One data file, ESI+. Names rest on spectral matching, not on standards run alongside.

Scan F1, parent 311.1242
293.1122:100[C14H17N2O5+] 311.1271:27 116.0700:16[C5H10NO2+] 247.1070:14[C13H15N2O3+] 178.0855:9[C10H12NO2+] 265.1276:9 196.0709:7 70.0646:6[C4H8N+] 221.1276:5[C12H17N2O2+] 267.1330:5[C13H19N2O4+]
Call: C14H19N2O6+; most likely C14H18N2O6 as [M+H]+. No structure assigned. Observed at 1.6 min.

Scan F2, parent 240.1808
195.1222:100[C8H19O5+] 89.0592:31[C4H9O2+] 133.0854:30 194.0803:9 177.1123:7[C8H17O4+] 107.0696:7[C4H11O3+] 151.0959:6[C6H15O4+] 222.0739:6 150.0910:5 85.0642:5[C5H9O+] 222.1115:4
Call: C10H26NO5+; most likely C10H22O5 as [M+NH4]+. No structure assigned. Observed at 1.5 min.
Ranked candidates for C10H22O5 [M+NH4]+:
3,6,9,12-Tetraoxatetradecan-1-ol, CCOCCOCCOCCOCCO: 0.43
something else: 0.57

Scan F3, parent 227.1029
116.0701:100[C5H10NO2+] 227.1023:67[C10H15N2O4+ (precursor)] 84.0439:24[C4H6NO+ (*C1CCC(=O)N1)] 209.0916:23[C10H13N2O3+] 70.0647:23[C4H8N+ pyrrolinium (proline/pyrrolidine immonium)] 181.0966:22[C9H13N2O2+] 181.1330:7
Call: PyroGlu-Pro, C10H14N2O4, [M+H]+, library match (level 2). SMILES C1CCC(C(=O)O)N1C(=O)C1CCC(=O)N1. Observed at 1.5 min.

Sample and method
Source given for the study: environmental samples
Acquired on: LTQ Orbitrap Elite
Run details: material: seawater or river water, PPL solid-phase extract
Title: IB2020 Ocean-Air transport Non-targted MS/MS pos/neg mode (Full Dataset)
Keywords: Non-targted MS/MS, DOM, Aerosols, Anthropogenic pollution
